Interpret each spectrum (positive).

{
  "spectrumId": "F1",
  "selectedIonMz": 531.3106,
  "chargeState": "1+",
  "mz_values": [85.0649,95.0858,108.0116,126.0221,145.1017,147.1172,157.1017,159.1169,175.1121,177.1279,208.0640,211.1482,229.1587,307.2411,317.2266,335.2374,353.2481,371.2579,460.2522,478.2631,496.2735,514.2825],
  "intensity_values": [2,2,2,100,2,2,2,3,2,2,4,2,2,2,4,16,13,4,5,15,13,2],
  "assignment": ["C5H9O+","C7H11+","C2H6NO2S+","C2H8NO3S+","C11H13+","C11H15+","C12H13+","C12H15+","C12H15O+","C12H17O+","C7H14NO4S+","C16H19+","","C15H35N2O2S+","","","","","","","",""]
}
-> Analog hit: taurohyocholic acid | CC(CCC(=O)NCCS(=O)(=O)O)C1CCC2C3C(O)C(O)C4CC(O)CCC4(C)C3CCC12C | [M+NH4]+ | delta -2.0157 | -H2. Formula C26H43NO7S, [M+NH4]+. The formula is firmer than the structure. RT 512 s.

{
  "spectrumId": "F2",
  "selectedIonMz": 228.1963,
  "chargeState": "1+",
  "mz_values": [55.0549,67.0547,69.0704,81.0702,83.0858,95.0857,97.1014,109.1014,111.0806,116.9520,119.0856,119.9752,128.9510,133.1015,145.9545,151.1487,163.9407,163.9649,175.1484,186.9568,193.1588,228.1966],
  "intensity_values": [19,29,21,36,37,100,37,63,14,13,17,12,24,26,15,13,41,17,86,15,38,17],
  "assignment": ["C4H7+","C5H7+","C5H9+","C6H9+","C6H11+","C7H11+","C7H13+","C8H13+","C7H11O+","","C9H11+","","","C10H13+ (loss of C3H13NO2)","","C11H19+ (loss of C2H7NO2)","","","C13H19+ (loss of 2 H2O + NH3)","","C13H21O+ (loss of H2O + NH3)","C13H26NO2+ (precursor)"]
}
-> Ion formula C13H26NO2+; adduct and structure open. Class: Fatty Acyls. Confidence 1.00. RT 520 s.

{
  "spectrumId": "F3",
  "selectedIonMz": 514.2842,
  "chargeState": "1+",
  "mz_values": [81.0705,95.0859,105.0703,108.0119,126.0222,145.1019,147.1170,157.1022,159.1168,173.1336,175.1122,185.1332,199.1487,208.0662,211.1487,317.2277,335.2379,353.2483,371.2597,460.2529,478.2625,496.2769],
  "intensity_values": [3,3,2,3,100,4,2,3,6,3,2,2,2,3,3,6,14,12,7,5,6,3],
  "assignment": ["C6H9+","C7H11+","C8H9+","C2H6NO2S+","C2H8NO3S+","C11H13+","C11H15+","","C12H15+","C13H17+","C12H15O+","C14H17+","C15H19+","","C16H19+","","C24H31O+","C24H33O2+","C24H35O3+","","C26H40NO5S+ (loss of 2 H2O)",""]
}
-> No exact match. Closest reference: taurohyocholic acid, CC(CCC(=O)NCCS(=O)(=O)O)C1CCC2C3C(O)C(O)C4CC(O)CCC4(C)C3CCC12C ([M+H-H2O]+ 498.2884), shifted by +15.9949 (+O). Ion formula C26H44NO7S+. Likely change: an extra oxygen (hydroxylated or oxidized form). The formula is firmer than the structure. RT 521 s.

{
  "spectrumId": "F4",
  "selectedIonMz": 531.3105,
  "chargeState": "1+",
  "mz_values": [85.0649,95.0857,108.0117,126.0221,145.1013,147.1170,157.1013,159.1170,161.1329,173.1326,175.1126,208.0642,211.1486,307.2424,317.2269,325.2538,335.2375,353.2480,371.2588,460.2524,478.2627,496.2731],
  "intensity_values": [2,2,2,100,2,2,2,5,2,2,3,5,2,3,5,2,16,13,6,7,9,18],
  "assignment": ["C5H9O+","C7H11+","C2H6NO2S+","C2H8NO3S+","C11H13+","C11H15+","C12H13+","C12H15+","C12H17+","C13H17+","C12H15O+","C7H14NO4S+","C16H19+","","","","","","","","",""]
}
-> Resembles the [M+NH4]+ spectrum of taurohyocholic acid (CC(CCC(=O)NCCS(=O)(=O)O)C1CCC2C3C(O)C(O)C4CC(O)CCC4(C)C3CCC12C, m/z 533.3255); the precursor differs by -H2. Likely C26H43NO7S, observed as [M+NH4]+. Suggests two fewer hydrogens (one more ring or double bond). The link is tentative. RT 523 s.

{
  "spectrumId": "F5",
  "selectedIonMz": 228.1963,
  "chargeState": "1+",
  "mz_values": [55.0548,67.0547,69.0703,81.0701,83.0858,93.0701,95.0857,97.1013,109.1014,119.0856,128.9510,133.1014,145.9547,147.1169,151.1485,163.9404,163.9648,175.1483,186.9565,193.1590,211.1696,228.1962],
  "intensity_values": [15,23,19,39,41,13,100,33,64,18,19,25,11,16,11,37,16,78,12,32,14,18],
  "assignment": ["C4H7+","C5H7+","C5H9+","C6H9+","C6H11+","C7H9+","C7H11+","C7H13+","C8H13+","C9H11+","","C10H13+ (loss of C3H13NO2)","","C11H15+ (loss of C2H11NO2)","C11H19+ (loss of C2H7NO2)","","","C13H19+ (loss of 2 H2O + NH3)","","C13H21O+ (loss of H2O + NH3)","C13H23O2+ (loss of NH3)","C13H26NO2+ (precursor)"]
}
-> Ion formula C13H26NO2+; adduct and structure open. Confidence 1.00. RT 530 s.

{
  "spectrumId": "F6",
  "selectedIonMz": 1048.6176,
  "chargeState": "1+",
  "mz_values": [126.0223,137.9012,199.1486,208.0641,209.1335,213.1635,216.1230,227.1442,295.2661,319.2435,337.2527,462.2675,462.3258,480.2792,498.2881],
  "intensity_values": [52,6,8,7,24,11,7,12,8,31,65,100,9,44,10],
  "assignment": ["C2H8NO3S+","","C15H19+","C7H14NO4S+","C16H17+","C16H21+","C10H18NO4+","C16H19O+","","C24H31+","","","C24H48NO5S+","",""]
}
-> Ion formula C52H94N3O14S2+; adduct and structure open. This ion alone may not settle the call. Confidence 0.98. RT 549 s.

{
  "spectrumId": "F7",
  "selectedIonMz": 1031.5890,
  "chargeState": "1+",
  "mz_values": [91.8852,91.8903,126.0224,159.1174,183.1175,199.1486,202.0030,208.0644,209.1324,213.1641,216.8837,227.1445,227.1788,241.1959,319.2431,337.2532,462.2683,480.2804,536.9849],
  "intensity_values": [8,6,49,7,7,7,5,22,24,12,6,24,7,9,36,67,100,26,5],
  "assignment": ["","","C2H8NO3S+","C12H15+","C14H15+","C15H19+","","C7H14NO4S+","","C16H21+","","","C17H23+","C18H25+","","","C26H40NO4S+","",""]
}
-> Ion formula C52H91N2O14S2+; adduct and structure open. Class: Steroids and steroid derivatives. Confidence 1.00. RT 553 s.
Structure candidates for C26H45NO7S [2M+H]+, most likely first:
- Taurocholic acid, CC(CCC(=O)NCCS(=O)(=O)O)C1CCC2C3C(O)CC4CC(O)CCC4(C)C3CC(O)C12C: 0.30
- none of these: 0.70

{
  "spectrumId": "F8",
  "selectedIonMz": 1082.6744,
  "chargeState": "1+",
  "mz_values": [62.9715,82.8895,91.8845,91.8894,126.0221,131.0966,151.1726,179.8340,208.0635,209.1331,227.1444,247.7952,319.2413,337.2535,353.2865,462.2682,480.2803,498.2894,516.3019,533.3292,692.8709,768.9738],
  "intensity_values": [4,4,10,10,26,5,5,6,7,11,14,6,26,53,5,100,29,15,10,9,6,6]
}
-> Unassigned. RT 555 s.

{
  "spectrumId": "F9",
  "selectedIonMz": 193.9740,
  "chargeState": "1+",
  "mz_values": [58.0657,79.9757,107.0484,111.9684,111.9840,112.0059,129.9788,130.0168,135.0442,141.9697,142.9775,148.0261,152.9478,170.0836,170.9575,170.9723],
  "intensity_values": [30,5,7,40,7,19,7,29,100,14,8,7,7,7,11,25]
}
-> Unknown. RT 561 s.

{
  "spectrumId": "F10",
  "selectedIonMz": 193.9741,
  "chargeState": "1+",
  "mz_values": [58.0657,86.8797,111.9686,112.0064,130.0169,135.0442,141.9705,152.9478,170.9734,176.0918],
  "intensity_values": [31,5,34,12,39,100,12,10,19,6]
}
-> Unassigned. RT 608 s.

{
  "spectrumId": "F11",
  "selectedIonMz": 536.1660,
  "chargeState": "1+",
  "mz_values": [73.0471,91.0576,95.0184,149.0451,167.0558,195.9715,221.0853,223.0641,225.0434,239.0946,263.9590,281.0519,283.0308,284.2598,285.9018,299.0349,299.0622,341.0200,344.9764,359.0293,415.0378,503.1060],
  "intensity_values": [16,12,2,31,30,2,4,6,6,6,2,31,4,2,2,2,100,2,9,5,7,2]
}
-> Unknown. RT 764 s.

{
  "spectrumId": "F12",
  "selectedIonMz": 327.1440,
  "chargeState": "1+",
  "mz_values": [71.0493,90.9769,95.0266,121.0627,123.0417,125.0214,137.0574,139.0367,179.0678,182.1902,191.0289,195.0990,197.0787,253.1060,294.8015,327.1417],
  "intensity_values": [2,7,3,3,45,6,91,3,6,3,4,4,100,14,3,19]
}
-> Unassigned. RT 777 s.

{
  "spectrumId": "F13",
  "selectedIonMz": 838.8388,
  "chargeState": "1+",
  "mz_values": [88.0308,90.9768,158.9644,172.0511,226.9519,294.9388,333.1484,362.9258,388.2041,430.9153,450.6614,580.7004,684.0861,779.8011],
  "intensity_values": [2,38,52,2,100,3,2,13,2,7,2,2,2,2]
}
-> No annotation. RT 836 s.

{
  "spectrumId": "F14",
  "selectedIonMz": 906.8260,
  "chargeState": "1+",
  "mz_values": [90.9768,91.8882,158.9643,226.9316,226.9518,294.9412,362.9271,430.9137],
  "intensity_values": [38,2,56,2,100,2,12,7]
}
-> No annotation. RT 837 s.

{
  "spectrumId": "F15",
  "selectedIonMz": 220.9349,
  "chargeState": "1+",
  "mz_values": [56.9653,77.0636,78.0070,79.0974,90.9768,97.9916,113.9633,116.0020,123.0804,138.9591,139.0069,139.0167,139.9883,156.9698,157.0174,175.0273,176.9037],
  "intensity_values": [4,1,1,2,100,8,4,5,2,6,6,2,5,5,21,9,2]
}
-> Unassigned. RT 852 s.

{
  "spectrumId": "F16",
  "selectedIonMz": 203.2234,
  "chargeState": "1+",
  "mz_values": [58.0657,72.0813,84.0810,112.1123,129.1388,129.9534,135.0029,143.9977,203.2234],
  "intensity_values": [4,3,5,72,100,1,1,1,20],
  "assignment": ["C3H8N+","C4H10N+","C5H10N+","","C7H17N2+ (*CCCCNCCCN)","","","","C10H27N4+ (precursor)"]
}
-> Putatively Spermine (C10H26N4, [M+H]+): NCCCNCCCCNCCCN. Belongs to Organic nitrogen compounds > Organonitrogen compounds. RT 872 s.

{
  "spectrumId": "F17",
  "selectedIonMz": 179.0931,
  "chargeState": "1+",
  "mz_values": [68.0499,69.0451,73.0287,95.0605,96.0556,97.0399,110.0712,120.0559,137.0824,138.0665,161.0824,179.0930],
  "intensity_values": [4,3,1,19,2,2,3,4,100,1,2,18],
  "assignment": ["","","","C5H7N2+ (loss of C3H4N2O)","","","","C6H6N3+ (loss of C2H5NO)","C6H9N4+ (loss of C2H2O)","","","C8H11N4O+ (precursor)"]
}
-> Ion formula C8H11N4O+; adduct and structure open. Confidence 1.00. RT 904 s.

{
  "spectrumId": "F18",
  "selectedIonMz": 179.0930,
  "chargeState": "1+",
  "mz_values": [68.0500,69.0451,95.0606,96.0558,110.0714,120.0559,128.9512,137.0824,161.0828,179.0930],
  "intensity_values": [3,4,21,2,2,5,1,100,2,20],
  "assignment": ["","","C5H7N2+ (loss of C3H4N2O)","","","C6H6N3+ (loss of C2H5NO)","","C6H9N4+ (loss of C2H2O)","","C8H11N4O+ (precursor)"]
}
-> Ion formula C8H11N4O+; adduct and structure open. Confidence 1.00. RT 914 s.

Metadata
Source: Mus musculus
MS platform: Q Exactive
Preparation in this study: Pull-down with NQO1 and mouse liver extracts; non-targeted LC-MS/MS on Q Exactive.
Material: liver extract
Study: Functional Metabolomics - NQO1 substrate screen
